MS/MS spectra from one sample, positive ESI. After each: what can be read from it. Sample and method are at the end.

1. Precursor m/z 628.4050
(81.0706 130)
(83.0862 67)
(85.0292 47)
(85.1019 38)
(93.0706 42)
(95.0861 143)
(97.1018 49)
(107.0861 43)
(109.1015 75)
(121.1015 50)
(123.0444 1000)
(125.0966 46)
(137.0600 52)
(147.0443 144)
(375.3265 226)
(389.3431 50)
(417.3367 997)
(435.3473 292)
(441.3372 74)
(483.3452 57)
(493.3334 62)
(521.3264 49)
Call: Likely formula C33H54O10 ([M+NH4]+, ion C33H58NO10+). tR 9.8 min.
Fragment ions: m/z 81.0706 C6H9+; m/z 83.0862 C6H11+; m/z 85.0292 C4H5O2+; m/z 93.0706 C7H9+; m/z 95.0861 C7H11+; m/z 97.1018 C7H13+; m/z 107.0861 C8H11+; m/z 109.1015 C8H13+; m/z 121.1015 C9H13+; m/z 123.0444 C7H7O2+; m/z 125.0966 C8H13O+; m/z 137.0600 C8H9O2+; m/z 147.0443 C9H7O2+; m/z 375.3265 C25H43O2+; m/z 389.3431 C26H45O2+; m/z 417.3367 C27H45O3+; m/z 435.3473 C27H47O4+; m/z 493.3334 C32H45O4+
Structure candidates for C33H54O10 [M+NH4]+, most likely first: O=C(O)CCCCCCCCCCCCCCCCCCCCc1cc(O)cc(OC2OC(C(=O)O)C(O)C(O)C2O)c1 (in silico), p=0.17; not listed, p=0.83

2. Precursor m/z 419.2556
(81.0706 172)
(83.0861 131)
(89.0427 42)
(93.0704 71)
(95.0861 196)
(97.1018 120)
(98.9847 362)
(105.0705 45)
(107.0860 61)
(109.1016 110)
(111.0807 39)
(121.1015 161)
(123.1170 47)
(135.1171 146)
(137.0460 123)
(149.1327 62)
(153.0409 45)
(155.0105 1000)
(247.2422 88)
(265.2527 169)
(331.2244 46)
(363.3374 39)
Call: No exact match. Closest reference: LPA 18:1 ([M+H]+ 437.2663), shifted by -18.0106 (-H2O). 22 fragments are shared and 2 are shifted. That gives C21H40O6P+. Probably water lost: an anhydro form, or an in-source dehydration ion of the same compound; the site is not known. Treat the relationship as a lead only. tR 9.8 min.
Fragment ions: m/z 81.0706 C6H9+; m/z 83.0861 C6H11+; m/z 93.0704 C7H9+; m/z 95.0861 C7H11+; m/z 97.1018 C7H13+; m/z 98.9847 H4O4P+; m/z 107.0860 C8H11+; m/z 109.1016 C8H13+; m/z 111.0807 C7H11O+; m/z 121.1015 C9H13+; m/z 123.1170 C9H15+; m/z 135.1171 C10H15+; m/z 149.1327 C11H17+; m/z 155.0105 C3H8O5P+; m/z 247.2422 C18H31+; m/z 265.2527 C18H33O+

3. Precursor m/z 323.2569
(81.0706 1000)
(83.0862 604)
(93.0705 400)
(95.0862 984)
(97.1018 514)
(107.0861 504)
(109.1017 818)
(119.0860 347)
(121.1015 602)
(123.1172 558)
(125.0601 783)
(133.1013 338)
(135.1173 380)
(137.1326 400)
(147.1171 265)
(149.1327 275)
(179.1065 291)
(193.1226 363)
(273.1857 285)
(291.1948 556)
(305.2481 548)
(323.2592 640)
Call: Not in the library, but it fragments like FA 20:3 offset by +15.9949 = +O. (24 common, 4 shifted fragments) Likely C20H34O3, observed as [M+H]+. The scaffold is a hypothesis. tR 9.5 min.
Fragment ions: m/z 81.0706 C6H9+; m/z 83.0862 C6H11+; m/z 93.0705 C7H9+; m/z 95.0862 C7H11+; m/z 97.1018 C7H13+; m/z 107.0861 C8H11+; m/z 109.1017 C8H13+; m/z 119.0860 C9H11+; m/z 121.1015 C9H13+; m/z 123.1172 C9H15+; m/z 133.1013 C10H13+; m/z 135.1173 C10H15+; m/z 137.1326 C10H17+; m/z 147.1171 C11H15+; m/z 149.1327 C11H17+; m/z 179.1065 C11H15O2+; m/z 193.1226 C12H17O2+; m/z 305.2481 C20H33O2+ loss of H2O; m/z 323.2592 C20H35O3+ precursor

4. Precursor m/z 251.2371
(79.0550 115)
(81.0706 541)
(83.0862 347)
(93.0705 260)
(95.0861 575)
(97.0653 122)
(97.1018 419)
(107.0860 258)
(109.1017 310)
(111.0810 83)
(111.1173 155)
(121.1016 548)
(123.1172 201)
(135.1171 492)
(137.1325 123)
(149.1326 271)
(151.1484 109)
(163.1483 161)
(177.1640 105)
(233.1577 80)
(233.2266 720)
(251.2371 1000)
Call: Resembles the [M+H-H2O]+ spectrum of FA 14:1 (m/z 209.1900); the precursor differs by +C3H6. 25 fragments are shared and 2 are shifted. That gives C17H31O+. Likely change: C3H6 more (longer chain). tR 10.2 min.
Fragment ions: m/z 79.0550 C6H7+; m/z 81.0706 C6H9+; m/z 83.0862 C6H11+; m/z 93.0705 C7H9+; m/z 95.0861 C7H11+; m/z 97.0653 C6H9O+; m/z 97.1018 C7H13+; m/z 107.0860 C8H11+; m/z 109.1017 C8H13+; m/z 111.0810 C7H11O+; m/z 111.1173 C8H15+; m/z 121.1016 C9H13+; m/z 123.1172 C9H15+; m/z 135.1171 C10H15+; m/z 137.1325 C10H17+; m/z 149.1326 C11H17+; m/z 151.1484 C11H19+; m/z 163.1483 C12H19+ loss of C5H12O; m/z 177.1640 C13H21+ loss of C4H10O; m/z 233.2266 C17H29+ loss of H2O; m/z 251.2371 C17H31O+ precursor

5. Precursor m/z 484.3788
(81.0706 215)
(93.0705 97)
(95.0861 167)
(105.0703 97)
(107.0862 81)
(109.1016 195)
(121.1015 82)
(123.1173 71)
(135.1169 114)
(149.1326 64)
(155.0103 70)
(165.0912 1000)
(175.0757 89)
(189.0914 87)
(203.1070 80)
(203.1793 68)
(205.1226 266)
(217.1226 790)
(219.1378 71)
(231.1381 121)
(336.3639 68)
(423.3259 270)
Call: Tentative composition C31H50NO3+. tR 9.8 min.
Fragment ions: m/z 81.0706 C6H9+; m/z 93.0705 C7H9+; m/z 95.0861 C7H11+; m/z 105.0703 C8H9+; m/z 107.0862 C8H11+; m/z 109.1016 C8H13+; m/z 121.1015 C9H13+; m/z 123.1173 C9H15+; m/z 135.1169 C10H15+; m/z 149.1326 C11H17+; m/z 165.0912 C10H13O2+; m/z 175.0757 C11H11O2+; m/z 189.0914 C12H13O2+; m/z 203.1070 C13H15O2+; m/z 203.1793 C15H23+; m/z 205.1226 C13H17O2+; m/z 217.1226 C14H17O2+; m/z 219.1378 C14H19O2+; m/z 231.1381 C15H19O2+; m/z 336.3639 C23H46N+; m/z 423.3259 C29H43O2+ loss of C2H7NO

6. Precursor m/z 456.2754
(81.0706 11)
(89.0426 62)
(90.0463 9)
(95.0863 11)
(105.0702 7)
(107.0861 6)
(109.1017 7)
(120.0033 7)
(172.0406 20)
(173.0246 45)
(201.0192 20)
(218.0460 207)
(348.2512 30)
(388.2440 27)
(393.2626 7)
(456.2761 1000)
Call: Likely formula C22H43NO5S ([M+Na]+, ion C22H43NNaO5S+). Class: Carboxylic acids and derivatives. tR 9.6 min.
Fragment ions: m/z 81.0706 C6H9+; m/z 89.0426 C4H9S+; m/z 95.0863 C7H11+; m/z 348.2512 C19H35NNaO3+; m/z 456.2761 C22H43NNaO5S+ precursor
Structure candidates for C22H43NO5S [M+Na]+, most likely first: CCCCCCCCCCCCCCCC(=O)NC(CSCC(O)CO)C(=O)O, p=0.28; not listed, p=0.72

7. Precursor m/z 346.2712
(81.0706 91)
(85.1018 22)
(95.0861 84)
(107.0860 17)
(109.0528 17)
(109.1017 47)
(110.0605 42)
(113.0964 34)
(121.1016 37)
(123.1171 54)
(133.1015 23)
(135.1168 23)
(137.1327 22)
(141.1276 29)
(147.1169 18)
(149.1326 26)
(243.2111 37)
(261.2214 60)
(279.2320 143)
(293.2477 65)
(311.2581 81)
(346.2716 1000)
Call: Ion formula C20H37NNaO2+; adduct and structure open. This ion alone may not settle the call. tR 9.8 min.
Fragment ions: m/z 81.0706 C6H9+; m/z 85.1018 C6H13+; m/z 95.0861 C7H11+; m/z 107.0860 C8H11+; m/z 109.0528 C6H7NO+•; m/z 109.1017 C8H13+; m/z 110.0605 C6H8NO+; m/z 113.0964 C7H13O+; m/z 121.1016 C9H13+; m/z 123.1171 C9H15+; m/z 133.1015 C10H13+; m/z 135.1168 C10H15+; m/z 137.1327 C10H17+; m/z 141.1276 C9H17O+; m/z 147.1169 C11H15+; m/z 149.1326 C11H17+; m/z 243.2111 C18H27+; m/z 261.2214 C18H29O+ loss of C2H8NNaO; m/z 279.2320 C18H31O2+ loss of C2H6NNa; m/z 293.2477 C19H33O2+ loss of CH4NNa; m/z 346.2716 C20H37NNaO2+ precursor

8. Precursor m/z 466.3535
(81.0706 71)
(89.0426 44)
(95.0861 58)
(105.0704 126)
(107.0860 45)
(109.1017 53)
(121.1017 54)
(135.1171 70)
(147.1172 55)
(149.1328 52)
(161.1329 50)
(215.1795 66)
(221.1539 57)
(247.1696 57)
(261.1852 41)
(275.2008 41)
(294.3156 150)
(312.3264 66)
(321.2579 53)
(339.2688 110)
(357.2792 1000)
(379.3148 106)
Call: Ion formula C27H48NO5+; adduct and structure open. Class: Steroids and steroid derivatives. tR 9.8 min.
Fragment ions: m/z 81.0706 C6H9+; m/z 95.0861 C7H11+; m/z 105.0704 C8H9+; m/z 107.0860 C8H11+; m/z 109.1017 C8H13+; m/z 121.1017 C9H13+; m/z 135.1171 C10H15+; m/z 147.1172 C11H15+; m/z 149.1328 C11H17+; m/z 161.1329 C12H17+; m/z 215.1795 C16H23+; m/z 221.1539 C14H21O2+; m/z 247.1696 C16H23O2+; m/z 261.1852 C17H25O2+; m/z 275.2008 C18H27O2+; m/z 294.3156 C20H40N+; m/z 312.3264 C20H42NO+; m/z 321.2579 C24H33+; m/z 339.2688 C24H35O+; m/z 357.2792 C24H37O2+

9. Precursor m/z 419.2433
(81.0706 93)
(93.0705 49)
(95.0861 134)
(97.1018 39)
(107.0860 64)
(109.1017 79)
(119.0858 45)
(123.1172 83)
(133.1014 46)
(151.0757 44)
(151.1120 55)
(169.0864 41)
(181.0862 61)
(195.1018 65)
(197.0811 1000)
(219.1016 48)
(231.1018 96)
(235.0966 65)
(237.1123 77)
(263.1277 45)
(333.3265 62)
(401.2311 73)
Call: Ion formula C24H35O6+; adduct and structure open. Class: Prenol lipids. tR 9.6 min.
Fragment ions: m/z 81.0706 C6H9+; m/z 93.0705 C7H9+; m/z 95.0861 C7H11+; m/z 107.0860 C8H11+; m/z 109.1017 C8H13+; m/z 119.0858 C9H11+; m/z 123.1172 C9H15+; m/z 133.1014 C10H13+; m/z 151.0757 C9H11O2+; m/z 151.1120 C10H15O+; m/z 169.0864 C9H13O3+; m/z 181.0862 C10H13O3+; m/z 195.1018 C11H15O3+; m/z 197.0811 C10H13O4+; m/z 219.1016 C13H15O3+; m/z 231.1018 C14H15O3+; m/z 235.0966 C13H15O4+; m/z 237.1123 C13H17O4+; m/z 263.1277 C15H19O4+

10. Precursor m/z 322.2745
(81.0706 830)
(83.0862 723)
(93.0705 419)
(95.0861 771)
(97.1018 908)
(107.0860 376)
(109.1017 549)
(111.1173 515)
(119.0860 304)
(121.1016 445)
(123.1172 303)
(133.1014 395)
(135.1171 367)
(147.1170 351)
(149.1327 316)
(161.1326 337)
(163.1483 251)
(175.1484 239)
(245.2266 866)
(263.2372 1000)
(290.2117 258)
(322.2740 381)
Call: Ion formula C20H36NO2+; adduct and structure open. tR 9.5 min.
Fragment ions: m/z 81.0706 C6H9+; m/z 83.0862 C6H11+; m/z 93.0705 C7H9+; m/z 95.0861 C7H11+; m/z 97.1018 C7H13+; m/z 107.0860 C8H11+; m/z 109.1017 C8H13+; m/z 111.1173 C8H15+; m/z 119.0860 C9H11+; m/z 121.1016 C9H13+; m/z 123.1172 C9H15+; m/z 133.1014 C10H13+; m/z 135.1171 C10H15+; m/z 147.1170 C11H15+; m/z 149.1327 C11H17+; m/z 161.1326 C12H17+; m/z 163.1483 C12H19+; m/z 175.1484 C13H19+; m/z 245.2266 C18H29+ loss of C2H7NO2; m/z 263.2372 C18H31O+ loss of C2H5NO; m/z 322.2740 C20H36NO2+ precursor

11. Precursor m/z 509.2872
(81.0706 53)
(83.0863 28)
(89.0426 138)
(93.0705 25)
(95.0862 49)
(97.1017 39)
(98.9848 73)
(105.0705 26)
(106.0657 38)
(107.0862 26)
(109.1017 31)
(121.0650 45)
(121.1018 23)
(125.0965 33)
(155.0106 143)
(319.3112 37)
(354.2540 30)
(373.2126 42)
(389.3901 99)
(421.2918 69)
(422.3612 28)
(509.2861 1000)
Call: Ion formula C29H42NaO6+; adduct and structure open. Class: Prenol lipids. This ion alone may not settle the call. tR 10.2 min.
Fragment ions: m/z 81.0706 C6H9+; m/z 83.0863 C6H11+; m/z 93.0705 C7H9+; m/z 95.0862 C7H11+; m/z 97.1017 C7H13+; m/z 105.0705 C8H9+; m/z 107.0862 C8H11+; m/z 109.1017 C8H13+; m/z 121.0650 C8H9O+; m/z 121.1018 C9H13+; m/z 125.0965 C8H13O+; m/z 354.2540 C22H35NaO2+•; m/z 509.2861 C29H42NaO6+ precursor

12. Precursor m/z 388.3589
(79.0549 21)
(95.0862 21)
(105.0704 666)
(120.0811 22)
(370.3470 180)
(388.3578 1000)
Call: Likely formula C26H45NO ([M+H]+, ion C26H46NO+). tR 9.8 min.
Fragment ions: m/z 105.0704 C8H9+; m/z 370.3470 C26H44N+ loss of H2O; m/z 388.3578 C26H46NO+ precursor

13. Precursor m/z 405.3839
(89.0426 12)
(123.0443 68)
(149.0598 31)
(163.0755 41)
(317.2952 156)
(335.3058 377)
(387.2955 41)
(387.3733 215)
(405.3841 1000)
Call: C26H49N2O+ fits the precursor and fragments; [M+H]+ of C26H48N2O. Structure not assigned. tR 9.9 min.
Fragment ions: m/z 317.2952 C21H37N2+ loss of C5H12O; m/z 335.3058 C21H39N2O+ loss of C5H10; m/z 387.3733 C26H47N2+ loss of H2O; m/z 405.3841 C26H49N2O+ precursor

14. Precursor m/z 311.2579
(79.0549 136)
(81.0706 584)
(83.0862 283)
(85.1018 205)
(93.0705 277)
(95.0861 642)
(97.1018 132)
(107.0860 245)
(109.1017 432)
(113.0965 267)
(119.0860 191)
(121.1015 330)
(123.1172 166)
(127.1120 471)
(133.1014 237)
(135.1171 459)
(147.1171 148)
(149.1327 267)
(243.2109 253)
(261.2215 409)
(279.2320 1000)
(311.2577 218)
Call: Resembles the [M+H-H2O]+ spectrum of FA 18:1;O2 (m/z 297.2424); the precursor differs by +CH2. 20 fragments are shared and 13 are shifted. Ion formula C19H35O3+. Reads as one more CH2 (methylated form or homolog). Treat the relationship as a lead only. tR 9.6 min.
Fragment ions: m/z 79.0549 C6H7+; m/z 81.0706 C6H9+; m/z 83.0862 C6H11+; m/z 85.1018 C6H13+; m/z 93.0705 C7H9+; m/z 95.0861 C7H11+; m/z 97.1018 C7H13+; m/z 107.0860 C8H11+; m/z 109.1017 C8H13+; m/z 113.0965 C7H13O+; m/z 119.0860 C9H11+; m/z 121.1015 C9H13+; m/z 123.1172 C9H15+; m/z 127.1120 C8H15O+; m/z 133.1014 C10H13+; m/z 135.1171 C10H15+; m/z 147.1171 C11H15+; m/z 149.1327 C11H17+; m/z 243.2109 C18H27+ loss of CH8O3; m/z 261.2215 C18H29O+ loss of CH6O2; m/z 279.2320 C18H31O2+ loss of CH4O; m/z 311.2577 C19H35O3+ precursor

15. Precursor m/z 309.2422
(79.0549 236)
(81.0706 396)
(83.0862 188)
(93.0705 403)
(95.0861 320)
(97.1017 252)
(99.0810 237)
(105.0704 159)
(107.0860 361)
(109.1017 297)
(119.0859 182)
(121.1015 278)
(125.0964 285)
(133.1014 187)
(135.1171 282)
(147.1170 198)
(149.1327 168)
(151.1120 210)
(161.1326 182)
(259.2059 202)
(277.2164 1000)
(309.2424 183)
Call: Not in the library, but it fragments like FA 18:2;O offset by +12.0000 = +C. 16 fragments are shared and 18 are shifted. Likely C19H32O3, observed as [M+H]+. The formula is firmer than the structure. tR 9.6 min.
Fragment ions: m/z 79.0549 C6H7+; m/z 81.0706 C6H9+; m/z 83.0862 C6H11+; m/z 93.0705 C7H9+; m/z 95.0861 C7H11+; m/z 97.1017 C7H13+; m/z 99.0810 C6H11O+; m/z 105.0704 C8H9+; m/z 107.0860 C8H11+; m/z 109.1017 C8H13+; m/z 119.0859 C9H11+; m/z 121.1015 C9H13+; m/z 125.0964 C8H13O+; m/z 133.1014 C10H13+; m/z 135.1171 C10H15+; m/z 147.1170 C11H15+; m/z 149.1327 C11H17+; m/z 151.1120 C10H15O+; m/z 161.1326 C12H17+; m/z 309.2424 C19H33O3+ precursor

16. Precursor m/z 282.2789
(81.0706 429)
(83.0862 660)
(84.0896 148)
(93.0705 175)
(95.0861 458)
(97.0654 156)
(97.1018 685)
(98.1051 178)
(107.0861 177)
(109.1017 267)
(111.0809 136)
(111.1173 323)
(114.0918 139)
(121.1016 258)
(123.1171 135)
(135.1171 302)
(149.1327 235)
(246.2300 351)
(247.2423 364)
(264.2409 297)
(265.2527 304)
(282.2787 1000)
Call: C18H35NO, [M+H]+: FA 18:1 amide or an isomer (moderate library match). The chain is known only by its carbons and double bonds. (fatty acid amide). tR 10.3 min.
Fragment ions: m/z 81.0706 C6H9+; m/z 83.0862 C6H11+; m/z 93.0705 C7H9+; m/z 95.0861 C7H11+; m/z 97.1018 C7H13+; m/z 107.0861 C8H11+; m/z 109.1017 C8H13+; m/z 111.1173 C8H15+; m/z 114.0918 C6H12NO+; m/z 121.1016 C9H13+; m/z 123.1171 C9H15+; m/z 135.1171 C10H15+; m/z 149.1327 C11H17+; m/z 247.2423 C18H31+ loss of H2O + NH3; m/z 265.2527 C18H33O+ loss of NH3; m/z 282.2787 C18H36NO+ precursor

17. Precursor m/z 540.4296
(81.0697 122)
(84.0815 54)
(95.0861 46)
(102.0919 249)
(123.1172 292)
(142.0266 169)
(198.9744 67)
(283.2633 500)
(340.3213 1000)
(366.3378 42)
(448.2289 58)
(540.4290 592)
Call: Likely formula C31H57NO6 ([M+H]+, ion C31H58NO6+). Class: Fatty Acyls. tR 9.8 min.
Fragment ions: m/z 81.0697 C6H9+; m/z 84.0815 C5H10N+; m/z 95.0861 C7H11+; m/z 102.0919 C5H12NO+; m/z 123.1172 C9H15+; m/z 142.0266 C6H6O4+•; m/z 283.2633 C18H35O2+; m/z 340.3213 C21H42NO2+; m/z 366.3378 C23H44NO2+; m/z 540.4290 C31H58NO6+ precursor
Structure candidates for C31H57NO6 [M+H]+, most likely first: CCCCCCCCCCCCCCCC(=O)OCCN1C(C)(C)CC(OC(=O)CCC(=O)O)CC1(C)C (in silico), p=0.23; not listed, p=0.77

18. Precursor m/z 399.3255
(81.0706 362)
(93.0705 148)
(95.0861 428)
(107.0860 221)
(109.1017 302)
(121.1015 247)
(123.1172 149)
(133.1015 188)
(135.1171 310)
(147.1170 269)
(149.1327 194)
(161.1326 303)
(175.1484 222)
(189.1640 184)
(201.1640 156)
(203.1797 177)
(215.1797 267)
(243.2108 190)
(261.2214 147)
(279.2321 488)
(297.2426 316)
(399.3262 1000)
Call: Ion formula C27H43O2+; adduct and structure open. Class: Steroids and steroid derivatives. tR 9.6 min.
Fragment ions: m/z 81.0706 C6H9+; m/z 93.0705 C7H9+; m/z 95.0861 C7H11+; m/z 107.0860 C8H11+; m/z 109.1017 C8H13+; m/z 121.1015 C9H13+; m/z 123.1172 C9H15+; m/z 133.1015 C10H13+; m/z 135.1171 C10H15+; m/z 147.1170 C11H15+; m/z 149.1327 C11H17+; m/z 161.1326 C12H17+; m/z 175.1484 C13H19+; m/z 189.1640 C14H21+; m/z 201.1640 C15H21+; m/z 203.1797 C15H23+; m/z 215.1797 C16H23+; m/z 243.2108 C18H27+; m/z 261.2214 C18H29O+; m/z 279.2321 C18H31O2+; m/z 399.3262 C27H43O2+ precursor
Structure candidates, most likely first: 3beta,7beta-Dihydroxy-5beta-cholestan-26-oic acid, CC(CCCC(C)C1CCC2C3C(O)CC4CC(O)CCC4(C)C3CCC12C)C(=O)O as [M+H-2H2O]+, p=0.18; 3-hydroxy-5-cholestenoic acid, CC(CCCC(C)C1CCC2C3CC=C4CC(O)CCC4(C)C3CCC12C)C(=O)O as [M+H-H2O]+, p=0.11; Bile acid, CCC1C(O)C2C3CCC(C(C)CC(C)C(=O)O)C3(C)CCC2C2(C)CCC(O)CC12 as [M+H-2H2O]+, p=0.04; 3beta,12alpha-Dihydroxy-5beta-cholestan-26-oic acid, CC(CCCC(C)C1CCC2C3CCC4CC(O)CCC4(C)C3CC(O)C12C)C(=O)O as [M+H-2H2O]+, p=0.03; CC(CCCC(C)C1CCC2C3C(O)CC4CC=CCC4(C)C3CCC12C)C(=O)O as [M+H-H2O]+, p=0.03; not listed, p=0.61

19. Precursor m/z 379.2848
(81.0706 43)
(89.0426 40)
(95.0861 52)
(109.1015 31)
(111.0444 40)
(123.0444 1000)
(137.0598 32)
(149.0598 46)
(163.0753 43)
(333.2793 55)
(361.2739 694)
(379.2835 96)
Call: Ion formula C23H39O4+; adduct and structure open. tR 9.7 min.
Fragment ions: m/z 81.0706 C6H9+; m/z 95.0861 C7H11+; m/z 123.0444 C7H7O2+; m/z 149.0598 C9H9O2+; m/z 163.0753 C10H11O2+; m/z 333.2793 C22H37O2+ loss of CH2O2; m/z 361.2739 C23H37O3+ loss of H2O; m/z 379.2835 C23H39O4+ precursor

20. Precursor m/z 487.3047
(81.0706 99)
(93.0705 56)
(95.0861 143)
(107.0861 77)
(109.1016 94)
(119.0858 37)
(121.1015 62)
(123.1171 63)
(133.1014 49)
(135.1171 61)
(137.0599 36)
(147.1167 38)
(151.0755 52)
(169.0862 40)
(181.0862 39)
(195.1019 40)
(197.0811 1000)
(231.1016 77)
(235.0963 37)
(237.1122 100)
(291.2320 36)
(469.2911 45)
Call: Ion formula C29H43O6+; adduct and structure open. Class: Prenol lipids. tR 10.2 min.
Fragment ions: m/z 81.0706 C6H9+; m/z 93.0705 C7H9+; m/z 95.0861 C7H11+; m/z 107.0861 C8H11+; m/z 109.1016 C8H13+; m/z 121.1015 C9H13+; m/z 123.1171 C9H15+; m/z 133.1014 C10H13+; m/z 135.1171 C10H15+; m/z 151.0755 C9H11O2+; m/z 169.0862 C9H13O3+; m/z 197.0811 C10H13O4+; m/z 231.1016 C14H15O3+; m/z 237.1122 C13H17O4+

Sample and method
Organism or sample type: Mus musculus
Instrument: Q Exactive
Preparation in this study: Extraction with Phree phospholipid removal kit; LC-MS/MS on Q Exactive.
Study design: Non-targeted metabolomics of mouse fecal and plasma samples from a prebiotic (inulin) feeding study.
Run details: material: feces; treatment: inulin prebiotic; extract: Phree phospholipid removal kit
Title: Plasma and Fecal Samples
